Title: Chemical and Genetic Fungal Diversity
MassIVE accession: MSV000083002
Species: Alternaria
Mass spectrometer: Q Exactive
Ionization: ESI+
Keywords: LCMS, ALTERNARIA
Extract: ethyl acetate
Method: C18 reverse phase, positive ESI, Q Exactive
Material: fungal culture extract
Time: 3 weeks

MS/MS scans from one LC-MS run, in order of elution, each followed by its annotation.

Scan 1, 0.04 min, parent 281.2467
S [> 50 %]:
69.0698 [C5H9+] 81.0696 [C6H9+] 83.0853 [C6H11+] 95.0852 [C7H11+] 97.1009 [C7H13+] 245.2256 [C18H29+]
M [10–50 %]:
55.0544 [C4H7+] 57.0700 [C4H9+] 67.0542 [C5H7+] 109.1009 [C8H13+] 111.1165 [C8H15+] 119.0853 [C9H11+] 121.1009 123.1165 [C9H15+] 133.1008 [C10H13+] 147.1164 [C11H15+] 161.1319 263.2363 [C18H31O+]
Result: The ion is C18H33O2+.

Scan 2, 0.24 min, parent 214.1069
S [> 50 %]:
172.0964 [C8H14NO3+]
M [10–50 %]:
57.0700 [C4H9+] 92.0492 [C6H6N+] 214.1063 [C10H16NO4+ (precursor)]
W [≤ 10 %]:
73.0282 [C3H5O2+] 85.0282 [C4H5O2+] 85.0646 [C5H9O+] 86.0962 [C5H12N+] 102.0181 129.0908 146.9955 148.0470 154.0858 157.0091 163.0525 171.0063 173.0999 184.0578
Result: The ion is C10H16NO4+.

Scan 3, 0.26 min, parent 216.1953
S [> 50 %]:
216.1953 [C12H26NO2+ (precursor)]
M [10–50 %]:
76.0755 [C3H10NO+] 116.1067 [C6H14NO+]
W [≤ 10 %]:
57.0700 [C4H9+] 84.0806 [C5H10N+] 85.0646 [C5H9O+] 92.0493 117.1100 123.1165 [C9H15+] 160.1329
Result: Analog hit: 4-Hydroxy-1-(2-hydroxyethyl)-2,2,6,6-tetramethylpiperidine | CC1(C)CC(O)CC(C)(C)N1CCO | [M+H]+ | delta +14.0157 | +CH2. Likely C12H25NO2, observed as [M+H]+. Treat the relationship as a lead only.

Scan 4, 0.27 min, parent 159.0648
S [> 50 %]:
111.0438 [C6H7O2+]
M [10–50 %]:
56.9649 67.0542 [C5H7+] 71.0490 [C4H7O+] 73.0282 83.0489 [C5H7O+] 85.0282 [C4H5O2+] 95.0489 [C6H7O+] 97.0282 [C5H5O2+] 99.0438 [C5H7O2+] 113.0594 [C6H9O2+] 123.0437 [C7H7O2+] 137.0231 141.0543 [C7H9O3+]
W [≤ 10 %]:
81.0333 [C5H5O+] 124.0096 127.0386 159.0648 [C7H11O4+ (precursor)]
Result: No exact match. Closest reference: Quinic acid, O=C(O)C1(O)CC(O)C(O)C(O)C1 ([M+H-H2O]+ 175.0601), shifted by -15.9949 (-O). Ion formula C7H11O4+. The link is tentative.

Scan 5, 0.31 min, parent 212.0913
S [> 50 %]:
57.0700 [C4H9+] 212.0905 [C10H14NO4+ (precursor)]
M [10–50 %]:
70.0650 [C4H8N+] 85.0646 [C5H9O+] 128.0340 [C5H6NO3+] 152.0701 [C8H10NO2+] 166.0493 [C8H8NO3+] 170.0806 [C8H12NO3+] 180.0649 [C9H10NO3+] 194.0440
W [≤ 10 %]:
81.0697 126.9551 140.0335 [C6H6NO3+] 144.9655 153.0778 156.0651 [C7H10NO3+] 194.0783 195.0773
Result: The ion is C10H14NO4+.

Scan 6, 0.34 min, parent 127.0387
S [> 50 %]:
127.0387 [C6H7O3+ (precursor)]
M [10–50 %]:
81.0333 [C5H5O+] 81.0697 109.0282 [C6H5O2+]
W [≤ 10 %]:
53.0388 [C4H5+] 57.0337 [C3H5O+] 69.0335 [C4H5O+] 71.0490 [C4H7O+] 79.0541 82.0649 85.0282 [C4H5O2+] 85.0646 86.0597 99.0438 [C5H7O2+] 100.0756 109.0646 110.0597 113.0344
Result: The ion is C6H7O3+.

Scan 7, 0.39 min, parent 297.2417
S [> 50 %]:
67.0542 [C5H7+] 71.0854 [C5H11+] 81.0697 [C6H9+] 95.0853 [C7H11+] 99.0802 [C6H11O+] 137.0231 255.9616 279.2307 [C18H31O2+]
M [10–50 %]:
69.0698 [C5H9+] 83.0852 [C6H11+] 97.1009 [C7H13+] 107.0854 [C8H11+] 109.1009 [C8H13+] 147.1165 [C11H15+] 168.0649 168.9577 229.0003 261.2209 [C18H29O+]
Result: The ion is C18H33O3+.

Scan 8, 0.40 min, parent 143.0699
S [> 50 %]:
97.0646 [C6H9O+]
M [10–50 %]:
69.0334 [C4H5O+] 69.0698 [C5H9+] 71.0490 [C4H7O+] 79.0541 [C6H7+] 83.0489 [C5H7O+] 99.0438 [C5H7O2+] 113.0594 [C6H9O2+] 125.0230 125.0594 [C7H9O2+]
W [≤ 10 %]:
55.0180 [C3H3O+] 67.0542 [C5H7+] 81.0697 [C6H9+] 95.0489 [C6H7O+] 97.0282 98.0679 107.0488 143.0701 [C7H11O3+ (precursor)]
Result: Level 3: related to the [M+H-H2O]+ ion of Monomethyl glutaric acid, COC(=O)CCCC(=O)O, with +CH2 (+14.0157 Da). Ion formula C7H11O3+. The scaffold is a hypothesis.

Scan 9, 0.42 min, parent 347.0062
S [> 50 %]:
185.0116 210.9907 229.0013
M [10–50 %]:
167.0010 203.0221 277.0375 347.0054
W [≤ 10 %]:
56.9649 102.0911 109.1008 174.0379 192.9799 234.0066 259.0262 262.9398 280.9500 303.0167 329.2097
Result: Not annotated.

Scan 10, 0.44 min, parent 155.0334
S [> 50 %]:
127.0386 [C6H7O3+] 137.0229 [C7H5O3+]
M [10–50 %]:
109.0281 [C6H5O2+]
W [≤ 10 %]:
128.0420 138.0263 155.0334 [C7H7O4+ (precursor)]
Result: The ion is C7H7O4+.

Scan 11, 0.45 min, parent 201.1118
S [> 50 %]:
165.0906 [C10H13O2+] 183.1013 [C10H15O3+] 201.1113 [C10H17O4+ (precursor)]
M [10–50 %]:
79.0540 [C6H7+] 93.0697 [C7H9+] 102.0911 109.1009 [C8H13+] 119.0852 [C9H11+] 121.1009 123.0437 [C7H7O2+] 123.0800 [C8H11O+] 137.0230 137.0958 [C9H13O+] 139.0727 141.0541 [C7H9O3+] 147.0800 [C10H11O+] 151.0723 183.9921
Result: The ion is C10H17O4+.

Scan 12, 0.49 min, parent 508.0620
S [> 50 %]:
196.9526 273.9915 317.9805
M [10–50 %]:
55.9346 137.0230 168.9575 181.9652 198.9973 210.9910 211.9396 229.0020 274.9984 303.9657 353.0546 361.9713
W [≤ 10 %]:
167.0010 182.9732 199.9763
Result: Not annotated.

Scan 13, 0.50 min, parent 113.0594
S [> 50 %]:
71.0490 [C4H7O+] 113.0593 [C6H9O2+ (precursor)]
M [10–50 %]:
57.0336 [C3H5O+] 67.0542 [C5H7+] 68.0494 69.0334 [C4H5O+] 70.0286 72.9369 85.0282 [C4H5O2+] 85.0646 [C5H9O+] 95.0489 [C6H7O+]
W [≤ 10 %]:
55.0181 [C3H3O+] 57.0700 [C4H9+] 83.0489 [C5H7O+] 84.0522 90.9474 96.0077 96.0805
Result: The ion is C6H9O2+.
Candidates for C6H10O3 [M+H-H2O]+, with the chance of each: (Hydroxyethyl)methacrylate, C=C(C)C(=O)OCCO: 14% | not listed: 86%

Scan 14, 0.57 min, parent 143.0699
S [> 50 %]:
79.0540 [C6H7+] 97.0645 [C6H9O+] 125.0594 [C7H9O2+]
M [10–50 %]:
69.0698 [C5H9+] 71.0490 [C4H7O+] 81.0697 [C6H9+] 83.0125 [C4H3O2+] 83.0489 [C5H7O+] 97.0282 [C5H5O2+] 107.0488 [C7H7O+] 143.0699 [C7H11O3+ (precursor)]
W [≤ 10 %]:
55.0180 [C3H3O+] 67.0542 [C5H7+] 69.0334 [C4H5O+] 95.0488 [C6H7O+] 99.0437 [C5H7O2+] 113.0593 [C6H9O2+] 125.0230
Result: Ion C7H11O3+, likely [M+H]+ of C7H10O3; structure open.

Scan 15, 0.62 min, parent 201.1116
S [> 50 %]:
79.0540 [C6H7+] 93.0696 [C7H9+] 121.1008 165.0905 [C10H13O2+] 183.1011 [C10H15O3+] 201.1115 [C10H17O4+ (precursor)]
M [10–50 %]:
59.0492 [C3H7O+] 71.0490 [C4H7O+] 91.0539 [C7H7+] 95.0852 [C7H11+] 109.1009 [C8H13+] 119.0852 [C9H11+] 121.0645 [C8H9O+] 123.0437 [C7H7O2+] 137.0957 [C9H13O+] 147.0800 [C10H11O+]
W [≤ 10 %]:
67.0542 [C5H7+] 125.0594 [C7H9O2+]
Result: Ion C10H17O4+, likely [M+H]+ of C10H16O4; structure open.

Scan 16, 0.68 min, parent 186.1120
S [> 50 %]:
186.1120 [C9H16NO3+ (precursor)]
M [10–50 %]:
60.0445 [C2H6NO+] 81.0697 [C6H9+] 108.0805 [C7H10N+] 109.0645 [C7H9O+] 126.0910 [C7H12NO+] 150.0909 [C9H12NO+]
W [≤ 10 %]:
57.0337 [C3H5O+] 57.0700 [C4H9+] 79.0540 [C6H7+] 81.0333 [C5H5O+] 85.0282 [C4H5O2+] 102.0548 [C4H8NO2+] 102.0911 [C5H12NO+] 109.0282 [C6H5O2+] 121.1008 127.0750 [C7H11O2+] 144.1016 [C7H14NO2+]
Result: The ion is C9H16NO3+.

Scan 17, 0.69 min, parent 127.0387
S [> 50 %]:
81.0333 [C5H5O+] 109.0281 [C6H5O2+]
M [10–50 %]:
53.0388 [C4H5+] 127.0386 [C6H7O3+ (precursor)]
W [≤ 10 %]:
81.0696 82.0366 85.0282 110.0314
Result: The ion is C6H7O3+.

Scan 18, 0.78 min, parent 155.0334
S [> 50 %]:
81.0333 [C5H5O+] 109.0281 [C6H5O2+]
M [10–50 %]:
155.0334 [C7H7O4+ (precursor)]
W [≤ 10 %]:
53.0388 [C4H5+] 71.0126 [C3H3O2+] 110.0313 127.0386 [C6H7O3+] 137.0230 [C7H5O3+]
Result: The ion is C7H7O4+.

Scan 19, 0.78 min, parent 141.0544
S [> 50 %]:
67.0542 [C5H7+] 81.0333 [C5H5O+] 95.0489 [C6H7O+] 109.0281 [C6H5O2+] 113.0593 [C6H9O2+] 141.0542 [C7H9O3+ (precursor)]
M [10–50 %]:
71.0126 [C3H3O2+] 71.0490 [C4H7O+] 83.0489 [C5H7O+] 84.0522 95.0124 [C5H3O2+] 95.0853 97.0281 [C5H5O2+] 111.0438 [C6H7O2+] 112.0470 123.0072 123.0437 [C7H7O2+] 126.0307 [C6H6O3+•]
Result: The ion is C7H9O3+.

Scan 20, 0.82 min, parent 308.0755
S [> 50 %]:
109.0281 [C6H5O2+]
M [10–50 %]:
108.0441 [C6H6NO+] 137.0230 [C7H5O3+]
W [≤ 10 %]:
81.0333 [C5H5O+] 110.0314 154.0493
Result: The ion is C14H14NO7+.

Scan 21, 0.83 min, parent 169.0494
S [> 50 %]:
81.0333 [C5H5O+] 109.0281 [C6H5O2+]
M [10–50 %]:
53.0388 [C4H5+] 137.0229 [C7H5O3+] 169.0490 [C8H9O4+ (precursor)]
W [≤ 10 %]:
65.0386 [C5H5+] 71.0489 93.0332 [C6H5O+] 95.0488 [C6H7O+] 109.0644 110.0314 113.0593 123.0436 [C7H7O2+] 123.0800 127.0386 [C6H7O3+] 141.0542 151.0385 [C8H7O3+] 151.0748
Result: Level 3: related to the [M+H-H2O]+ ion of Vanylglycol, COc1cc(C(O)CO)ccc1O, with +O -CH2 (+1.9793 Da). That gives C8H9O4+. The formula is firmer than the structure.

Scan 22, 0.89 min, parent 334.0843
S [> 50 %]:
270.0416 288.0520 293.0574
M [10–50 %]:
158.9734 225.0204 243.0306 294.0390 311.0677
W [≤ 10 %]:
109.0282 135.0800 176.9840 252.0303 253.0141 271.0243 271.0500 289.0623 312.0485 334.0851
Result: No confident match or formula.

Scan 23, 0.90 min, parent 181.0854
S [> 50 %]:
181.0851 [C10H13O3+ (precursor)]
M [10–50 %]:
135.0801 [C9H11O+] 163.0746 [C10H11O2+]
W [≤ 10 %]:
56.9649 79.0540 [C6H7+] 93.0696 [C7H9+] 95.0489 [C6H7O+] 107.0852 [C8H11+] 117.0695 [C9H9+] 121.0646 [C8H9O+] 121.0757 133.0757 135.0913 137.0356 137.0593 [C8H9O2+] 146.0407 157.0487 163.0864
Result: The ion is C10H13O3+.

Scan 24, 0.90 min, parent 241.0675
S [> 50 %]:
209.0415 [C8H10NaO5+] 241.0675 [C9H14NaO6+ (precursor)]
W [≤ 10 %]:
165.0153 199.1154 210.0449 223.0580 223.0931
Result: Ion C9H14NaO6+, likely [M+Na]+ of C9H14O6; structure open.

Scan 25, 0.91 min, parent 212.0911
S [> 50 %]:
57.0700 [C4H9+]
M [10–50 %]:
70.0650 [C4H8N+] 85.0645 [C5H9O+] 128.0337 [C5H6NO3+] 151.0727 165.0540 [C9H9O3+] 170.0806 [C8H12NO3+] 193.0488 212.0916 [C10H14NO4+ (precursor)]
W [≤ 10 %]:
125.0594 [C7H9O2+] 140.0336 [C6H6NO3+] 152.0699 [C8H10NO2+] 153.0538 [C8H9O3+] 155.0677 156.0650 [C7H10NO3+] 167.0698 [C9H11O3+] 194.0917 195.0643 [C10H11O4+]
Result: The ion is C10H14NO4+.

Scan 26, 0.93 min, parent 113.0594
S [> 50 %]:
113.0593 [C6H9O2+ (precursor)]
M [10–50 %]:
67.0542 [C5H7+] 69.0334 [C4H5O+] 71.0490 [C4H7O+] 72.9369 85.0645 [C5H9O+] 95.0489 [C6H7O+]
W [≤ 10 %]:
57.0336 [C3H5O+] 68.0494 68.0575 68.9970 [C3HO2+] 69.0697 [C5H9+] 79.0540 84.0522 85.0282 [C4H5O2+] 90.9474 95.0125 96.0805
Result: The ion is C6H9O2+.

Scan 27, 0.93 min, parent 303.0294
S [> 50 %]:
113.0594 [C6H9O2+] 273.0184 [C11H11Cl2N2O2+] 285.0184 [C12H11Cl2N2O2+]
M [10–50 %]:
118.0648 [C8H8N+] 130.0648 [C9H8N+] 131.0488 [C9H7O+] 146.0596 [C9H8NO+] 158.0596 [C10H8NO+] 162.0781 [C9H10N2O+•] 163.0861 [C9H11N2O+] 173.0705 [C10H9N2O+] 175.0862 [C10H11N2O+] 176.0701 [C10H10NO2+] 206.0361 [C11H9ClNO+] 219.0313 [C11H8ClN2O+] 255.0078 [C11H9Cl2N2O+]
W [≤ 10 %]:
119.0489 [C8H7O+] 143.0725
Result: Ion C12H13Cl2N2O3+, likely [M+H]+ of C12H12Cl2N2O3; structure open.

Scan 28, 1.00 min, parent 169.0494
S [> 50 %]:
81.0333 [C5H5O+] 109.0281 [C6H5O2+]
M [10–50 %]:
53.0388 [C4H5+] 127.0386 [C6H7O3+] 137.0230 [C7H5O3+] 152.0337 169.0490 [C8H9O4+ (precursor)]
W [≤ 10 %]:
65.0386 [C5H5+] 81.0696 93.0332 [C6H5O+] 95.0489 [C6H7O+] 109.0645 110.0314 123.0437 [C7H7O2+] 123.0801 141.0542 [C7H9O3+] 151.0386 [C8H7O3+] 151.0751
Result: The ion is C8H9O4+.

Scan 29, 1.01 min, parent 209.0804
S [> 50 %]:
191.0698 [C11H11O3+]
M [10–50 %]:
121.0645 [C8H9O+] 147.0801 [C10H11O+] 149.0231 [C8H5O3+] 151.0386 [C8H7O3+] 163.0749 [C10H11O2+] 167.0699 [C9H11O3+] 176.0464 [C10H8O3+•] 209.0801 [C11H13O4+ (precursor)]
W [≤ 10 %]:
84.9594 91.0540 [C7H7+] 120.0806 124.0730 135.0801 [C9H11O+] 149.0592 [C9H9O2+] 162.0544 173.0592 [C11H9O2+] 192.0741
Result: The ion is C11H13O4+.
